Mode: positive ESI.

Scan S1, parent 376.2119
peaks = {81.0699: (78, "C6H9+"), 95.0854: (85, "C7H11+"), 105.0698: (80, "C8H9+"), 109.1012: (102, "C8H13+"), 120.0807: (1000, "C8H10N+"), 121.1012: (62, "C9H13+"), 133.1012: 109, 147.1167: (143, "C11H15+"), 161.1323: (82, "C12H17+"), 166.0862: (411, "C9H12NO2+"), 179.1428: (147, "C12H19O+"), 193.1222: (137, "C12H17O2+"), 312.1950: (311, "C20H26NO2+ loss of CH2O2 + H2O"), 358.2009: (83, "C21H28NO4+ loss of H2O")}
Annotation?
C21H30NO5+; most likely C21H29NO5 as [M+H]+. No structure assigned. Class: Carboxylic acids and derivatives. Elutes at 5.4 min.

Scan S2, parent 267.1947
peaks = {67.0545: (120, "C5H7+"), 71.0858: (1000, "C5H11+"), 81.0700: (136, "C6H9+"), 91.0542: (187, "C7H7+"), 93.0698: (271, "C7H9+"), 95.0855: (95, "C7H11+"), 99.0804: (929, "C6H11O+"), 105.0698: (115, "C8H9+"), 107.0855: (112, "C8H11+"), 117.0699: (106, "C9H9+"), 133.1011: 302, 135.0803: (190, "C9H11O+"), 151.1117: (379, "C10H15O+"), 249.1848: (152, "C16H25O2+ loss of H2O")}
Identity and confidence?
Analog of FA 18:2;O; mass difference -30.0470, -C2H6. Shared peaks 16, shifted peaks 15. Formula C16H26O3, [M+H]+. The formula is firmer than the structure. Elutes at 5.8 min.

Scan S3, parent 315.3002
peaks = {84.9598: 62, 88.0757: 33, 149.0597: 22, 254.2476: (1000, "C16H32NO+ loss of C2H7NO"), 255.2512: 65, 298.2733: (140, "C18H36NO2+ loss of NH3"), 315.3001: (207, "C18H39N2O2+ (precursor)")}
Annotation?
C18H39N2O2+; most likely C18H38N2O2 as [M+H]+. No structure assigned. Elutes at 6.0 min.
Structure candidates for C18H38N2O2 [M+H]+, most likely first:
N-[2-(2-hydroxyethylamino)ethyl]tetradecanamide, CCCCCCCCCCCCCC(=O)NCCNCCO 0.18
not listed 0.82

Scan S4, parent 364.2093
peaks = {59.0495: (22, "C3H7O+"), 84.9600: 15, 85.0285: (37, "C4H5O2+"), 154.0838: (299, "C6H13NNaO2+"), 171.1380: (36, "C10H19O2+"), 233.1141: (23, "C12H18NaO3+"), 251.1251: (272, "C12H20NaO4+"), 252.1285: 20, 305.1716: (43, "C16H26NaO4+ loss of C2H5NO"), 309.0392: 12, 342.1229: 15, 346.2740: 32, 347.2766: 13, 364.2095: (1000, "C18H31NNaO5+ (precursor)")}
Annotation?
C18H31NNaO5+; most likely C18H31NO5 as [M+Na]+. No structure assigned. Class: Carboxylic acids and derivatives. Elutes at 5.4 min.

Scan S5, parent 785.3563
peaks = {79.0543: (308, "C6H7+"), 89.0597: (436, "C4H9O2+"), 91.0543: (265, "C7H7+"), 93.0699: (205, "C7H9+"), 105.0700: (238, "C8H9+"), 117.0700: (198, "C9H9+"), 203.0523: (331, "C6H12NaO6+"), 365.1053: (440, "C12H22NaO11+"), 395.1662: (290, "C18H28NaO8+"), 405.1612: 588, 515.2123: (201, "C24H35O12+"), 575.2321: 497, 725.3353: (224, "C34H54NaO15+ loss of C2H4O2"), 785.3547: (1000, "C36H58NaO17+ (precursor)")}
Which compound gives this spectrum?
C36H58NaO17+; most likely C36H58O17 as [M+Na]+. No structure assigned. Another ion of the same compound would help confirm this. Elutes at 5.5 min.

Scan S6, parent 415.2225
peaks = {89.0597: 340, 119.0855: (95, "C9H11+"), 130.0650: (549, "C9H8N+"), 133.0858: 177, 133.1008: 53, 144.0808: (109, "C10H10N+"), 146.0600: (233, "C9H8NO+"), 147.1168: (69, "C11H15+"), 159.0916: (320, "C10H11N2+"), 170.0601: (69, "C11H8NO+"), 188.0705: (1000, "C11H10NO2+"), 189.0736: 54, 205.0970: (140, "C11H13N2O2+"), 351.2066: (190, "C22H27N2O2+ loss of CH2O2 + H2O")}
What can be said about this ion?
C23H31N2O5+; most likely C23H30N2O5 as [M+H]+. No structure assigned. Class: Carboxylic acids and derivatives. Elutes at 5.4 min.

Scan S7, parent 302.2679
peaks = {57.0703: 38, 60.0448: (1000, "C2H6NO+"), 67.0545: (118, "C5H7+"), 81.0700: (46, "C6H9+"), 84.9597: 60, 93.0699: 34, 95.0855: (54, "C7H11+"), 109.1012: 32, 144.0652: 45, 226.2164: 29, 236.2370: (75, "C16H30N+ loss of CH6O3"), 248.2374: 37, 264.2321: 47, 266.2474: (307, "C17H32NO+ loss of 2 H2O")}
Best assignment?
C17H36NO3+; most likely C17H35NO3 as [M+H]+. No structure assigned. Elutes at 5.4 min.
Structure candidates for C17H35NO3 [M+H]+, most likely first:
2-dodecyl-5-(hydroxymethyl)pyrrolidine-3,4-diol, CCCCCCCCCCCCC1NC(CO)C(O)C1O 0.08
CCC(O)CCCCCCCCC1CCC(O)C(CO)N1 (in silico) 0.07
2-(hydroxymethyl)-6-undecylpiperidine-3,4-diol, CCCCCCCCCCCC1CC(O)C(O)C(CO)N1 0.04
not listed 0.81

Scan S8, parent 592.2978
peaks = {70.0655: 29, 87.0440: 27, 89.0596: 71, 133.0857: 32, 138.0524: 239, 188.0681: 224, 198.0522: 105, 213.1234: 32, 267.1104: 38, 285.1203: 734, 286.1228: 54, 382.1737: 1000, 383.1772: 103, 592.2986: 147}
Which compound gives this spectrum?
Not annotated. Elutes at 5.4 min.

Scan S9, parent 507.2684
peaks = {57.0703: (144, "C4H9+"), 71.0858: (119, "C5H11+"), 81.0699: (66, "C6H9+"), 85.1012: (79, "C6H13+"), 95.0855: (99, "C7H11+"), 109.1012: (52, "C8H13+"), 176.9923: (532, "C3H7NaO5P+"), 195.0028: (1000, "C3H9NaO6P+"), 269.0395: 75, 313.2729: (527, "C19H37O3+"), 401.1672: 72, 415.2224: (114, "C19H37NaO6P+ loss of C3H8O3"), 489.2579: (63, "C22H43NaO8P+ loss of H2O"), 507.2689: (531, "C22H45NaO9P+ (precursor)")}
Annotation?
Lipid LPG 16:0 (C22H45O9P, [M+Na]+); chains and positions are not fixed. Elutes at 5.9 min.

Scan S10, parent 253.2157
peaks = {67.0545: (444, "C5H7+"), 69.0701: (842, "C5H9+"), 81.0700: (892, "C6H9+"), 83.0856: (615, "C6H11+"), 93.0699: (332, "C7H9+"), 95.0855: (1000, "C7H11+"), 97.1011: (683, "C7H13+"), 109.1011: (420, "C8H13+"), 121.1011: (872, "C9H13+"), 133.1011: 384, 135.1167: (793, "C10H15+"), 217.1951: (605, "C16H25+ loss of 2 H2O"), 235.2055: (460, "C16H27O+ loss of H2O"), 253.2159: (428, "C16H29O2+ (precursor)")}
What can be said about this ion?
The ion is C16H29O2+. Class: Fatty Acyls. Elutes at 5.7 min.

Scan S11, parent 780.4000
peaks = {69.0338: (210, "C4H5O+"), 81.0336: (126, "C5H5O+"), 85.0285: (630, "C4H5O2+"), 97.0284: (438, "C5H5O2+"), 109.0283: (151, "C6H5O2+"), 127.0389: (1000, "C6H7O3+"), 133.1011: 267, 145.0495: (303, "C6H9O4+"), 147.1167: (682, "C11H15+"), 165.1274: (179, "C11H17O+"), 175.1116: (144, "C12H15O+"), 193.1222: (734, "C12H17O2+"), 211.1327: (374, "C12H19O3+"), 373.1860: (194, "C18H29O8+")}
Which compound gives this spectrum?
C36H62NO17+; most likely C36H58O17 as [M+NH4]+. No structure assigned. Elutes at 5.5 min.

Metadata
Source: Homo sapiens
Mass spectrometer: Q Exactive
Study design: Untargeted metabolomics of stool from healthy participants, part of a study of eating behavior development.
Clinical group: healthy
Extract: ethanol-water (9:1)
Material: stool
Method: C18 RP-UHPLC, Q Exactive, positive mode
Title: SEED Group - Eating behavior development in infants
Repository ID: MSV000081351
